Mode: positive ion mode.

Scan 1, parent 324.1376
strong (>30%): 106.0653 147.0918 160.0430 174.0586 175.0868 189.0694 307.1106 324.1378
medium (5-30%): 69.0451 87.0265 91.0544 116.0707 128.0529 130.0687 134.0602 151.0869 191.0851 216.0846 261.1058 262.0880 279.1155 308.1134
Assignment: Ion formula C15H22N3O3S+; adduct and structure open. Likely class: Carboxylic acids and derivatives. tR 1.3 min.
Peak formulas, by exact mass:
- 324.1378 precursor
- 307.1106 C15H19N2O3S+ (NH3 lost)
- 279.1155 C14H19N2O2S+ (CH3NO lost)
- 261.1058 C14H17N2OS+ (CH5NO2 lost)
- 216.0846 C13H14NS+ (C2H8N2O3 lost)
- 191.0851 C7H15N2O2S+ (C8H7NO lost)
- 189.0694 C7H13N2O2S+ (C8H9NO lost)
- 175.0868 C10H11N2O+ (C5H11NO2S lost)
- 174.0586 C7H12NO2S+ (C8H10N2O lost)
- 160.0430 C6H10NO2S+ (C9H12N2O lost)
- 151.0869 C8H11N2O+ (C7H11NO2S lost)
- 147.0918 C9H11N2+ (C6H11NO3S lost)
- 134.0602 C8H8NO+ (C7H14N2O2S lost)
- 130.0687 C6H12NS+ (C9H10N2O3 lost)
- 128.0529 C6H10NS+ (C9H12N2O3 lost)
- 116.0707 C5H10NO2+
- 106.0653 C7H8N+
- 91.0544 C7H7+
- 87.0265 C4H7S+
- 69.0451 C3H5N2+

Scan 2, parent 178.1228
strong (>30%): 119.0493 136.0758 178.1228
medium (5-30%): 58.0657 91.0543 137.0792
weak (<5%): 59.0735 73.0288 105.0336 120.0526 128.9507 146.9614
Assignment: Ion formula C11H16NO+; adduct and structure open. tR 1.4 min.
Peak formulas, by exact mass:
- 178.1228 precursor
- 136.0758 C8H10NO+ (C3H6 lost)
- 119.0493 C8H7O+ (C3H9N lost)
- 91.0543 C7H7+ (C4H9NO lost)
- 58.0657 C3H8N+ (C8H8O lost)
Ranked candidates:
- Deterenol, CC(C)NCC(O)c1ccc(O)cc1 as [M+H-H2O]+ (0.16)
- trimethyl(phenacyl)azanium, C[N+](C)(C)CC(=O)c1ccccc1 as [M]+ (0.09)
- none of these (0.75)

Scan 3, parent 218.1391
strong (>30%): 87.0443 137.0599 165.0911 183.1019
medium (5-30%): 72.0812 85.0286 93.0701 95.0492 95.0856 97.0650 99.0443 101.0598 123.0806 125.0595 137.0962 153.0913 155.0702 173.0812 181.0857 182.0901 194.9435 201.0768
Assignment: Likely formula C10H16O4 ([M+NH4]+, ion C10H20NO4+). tR 1.4 min.
Peak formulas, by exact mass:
- 183.1019 C10H15O3+ (H2O + NH3 lost)
- 173.0812 C8H13O4+ (C2H7N lost)
- 165.0911 C10H13O2+ (2 H2O + NH3 lost)
- 155.0702 C8H11O3+ (C2H9NO lost)
- 153.0913 C9H13O2+ (CH7NO2 lost)
- 137.0962 C9H13O+ (CH7NO3 lost)
- 137.0599 C8H9O2+ (C2H11NO2 lost)
- 125.0595 C7H9O2+ (C3H11NO2 lost)
- 123.0806 C8H11O+ (C2H9NO3 lost)
- 101.0598 C5H9O2+ (C5H11NO2 lost)
- 99.0443 C5H7O2+ (C5H13NO2 lost)
- 97.0650 C6H9O+ (C4H11NO3 lost)
- 95.0856 C7H11+ (C3H9NO4 lost)
- 95.0492 C6H7O+ (C4H13NO3 lost)
- 93.0701 C7H9+ (C3H11NO4 lost)
- 87.0443 C4H7O2+ (C6H13NO2 lost)
- 85.0286 C4H5O2+ (C6H15NO2 lost)

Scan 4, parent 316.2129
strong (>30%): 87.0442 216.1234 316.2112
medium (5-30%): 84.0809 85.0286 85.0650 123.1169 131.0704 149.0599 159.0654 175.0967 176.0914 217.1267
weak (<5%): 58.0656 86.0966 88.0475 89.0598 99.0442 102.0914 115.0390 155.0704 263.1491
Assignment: Likely formula C16H29NO5 ([M+H]+, ion C16H30NO5+). tR 1.5 min.
Peak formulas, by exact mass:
- 316.2112 precursor
- 216.1234 C10H18NO4+ (C6H12O lost)
- 176.0914 C7H14NO4+ (C9H16O lost)
- 175.0967 C8H15O4+ (C8H15NO lost)
- 159.0654 C7H11O4+ (C9H19NO lost)
- 149.0599 C9H9O2+ (C7H21NO3 lost)
- 131.0704 C6H11O3+ (C10H19NO2 lost)
- 123.1169 C9H15+ (C7H15NO5 lost)
- 115.0390 C5H7O3+
- 102.0914 C5H12NO+
- 99.0442 C5H7O2+
- 87.0442 C4H7O2+
- 86.0966 C5H12N+
- 85.0650 C5H9O+
- 85.0286 C4H5O2+
- 84.0809 C5H10N+
- 58.0656 C3H8N+
Ranked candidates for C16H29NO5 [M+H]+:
- COC(=O)CCC(=O)OCCN1C(C)(C)CC(O)CC1(C)C (0.49)
- C=C(CC(=O)OC)OOCCN1C(C)(C)CC(O)CC1(C)C (0.06)
- COC(=O)CCC(=O)OCCN1C(C)(C)CCC(O)C1(C)C (0.03)
- none of these (0.42)

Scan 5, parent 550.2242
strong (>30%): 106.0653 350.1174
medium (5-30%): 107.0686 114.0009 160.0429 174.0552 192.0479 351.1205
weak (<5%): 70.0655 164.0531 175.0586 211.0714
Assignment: No confident match or formula. tR 1.5 min.

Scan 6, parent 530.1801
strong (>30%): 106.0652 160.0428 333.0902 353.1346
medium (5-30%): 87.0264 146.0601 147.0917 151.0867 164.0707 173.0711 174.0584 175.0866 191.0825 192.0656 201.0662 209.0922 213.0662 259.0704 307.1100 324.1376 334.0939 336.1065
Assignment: Likely formula C22H31N3O10S ([M+H]+, ion C22H32N3O10S+). Likely class: Carboxylic acids and derivatives. tR 1.7 min.
Peak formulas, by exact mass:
- 353.1346 C16H21N2O7+ (C6H11NO3S lost)
- 333.0902 C16H17N2O4S+ (C6H15NO6 lost)
- 324.1376 C15H22N3O3S+
- 307.1100 C15H19N2O3S+
- 259.0704 C13H11N2O4+
- 213.0662 C12H9N2O2+
- 209.0922 C10H13N2O3+
- 201.0662 C11H9N2O2+
- 192.0656 C10H10NO3+
- 191.0825 C10H11N2O2+
- 175.0866 C10H11N2O+
- 174.0584 C7H12NO2S+
- 173.0711 C10H9N2O+
- 164.0707 C9H10NO2+
- 160.0428 C6H10NO2S+
- 151.0867 C8H11N2O+
- 147.0917 C9H11N2+
- 146.0601 C9H8NO+
- 106.0652 C7H8N+
- 87.0264 C4H7S+
Ranked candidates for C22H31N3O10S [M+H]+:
- CC1(C)SC(C(NC(=O)C(N)c2ccccc2)C(=O)OC2OC(CO)C(O)C(O)C2O)NC1C(=O)O (in silico) (0.15)
- none of these (0.85)

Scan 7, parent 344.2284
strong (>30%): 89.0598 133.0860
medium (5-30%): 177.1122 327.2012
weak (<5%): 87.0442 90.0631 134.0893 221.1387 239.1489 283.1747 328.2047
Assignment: heptaethylene glycol, OCCOCCOCCOCCOCCOCCOCCO; C14H30O8, [M+NH4]+. No standard was run. tR 1.7 min.
Peak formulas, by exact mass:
- 327.2012 C14H31O8+ (NH3 lost)
- 177.1122 C8H17O4+ (C6H17NO4 lost)
- 133.0860 C6H13O3+
- 89.0598 C4H9O2+
Ranked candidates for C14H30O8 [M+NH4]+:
- heptaethylene glycol, OCCOCCOCCOCCOCCOCCOCCO (0.96)
- none of these (0.04)

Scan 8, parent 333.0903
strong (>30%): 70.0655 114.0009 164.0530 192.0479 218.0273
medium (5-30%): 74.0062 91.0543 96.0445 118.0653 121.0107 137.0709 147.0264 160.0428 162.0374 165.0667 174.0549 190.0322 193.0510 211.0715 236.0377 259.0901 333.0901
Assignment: Tentative composition C16H17N2O4S+. tR 1.7 min.
Peak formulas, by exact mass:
- 333.0901 precursor
- 259.0901 C14H15N2OS+ (C2H2O3 lost)
- 236.0377 C11H10NO3S+ (C5H7NO lost)
- 218.0273 C11H8NO2S+ (C5H9NO2 lost)
- 211.0715 C9H11N2O4+ (C7H6S lost)
- 192.0479 C10H10NOS+ (C6H7NO3 lost)
- 190.0322 C10H8NOS+ (C6H9NO3 lost)
- 174.0549 C10H8NO2+ (C6H9NO2S lost)
- 165.0667 C8H9N2O2+ (C8H8O2S lost)
- 164.0530 C9H10NS+ (C7H7NO4 lost)
- 162.0374 C9H8NS+ (C7H9NO4 lost)
- 160.0428 C6H10NO2S+ (C10H7NO2 lost)
- 147.0264 C9H7S+ (C7H10N2O4 lost)
- 137.0709 C7H9N2O+ (C9H8O3S lost)
- 121.0107 C7H5S+
- 118.0653 C8H8N+
- 114.0009 C4H4NOS+
- 96.0445 C5H6NO+
- 91.0543 C7H7+
- 74.0062 C2H4NS+
- 70.0655 C4H8N+

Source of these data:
Species: Homo sapiens
MS platform: Q Exactive
Study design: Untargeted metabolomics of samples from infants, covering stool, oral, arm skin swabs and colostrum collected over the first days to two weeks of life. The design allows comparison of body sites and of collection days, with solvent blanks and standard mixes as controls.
Sample metadata: extract: ethanol-water (9:1); material: feces; time: day 5; method: C18 reverse phase, positive ESI, Q Exactive
Tags: SEED, untargeted metabolomics, fecal
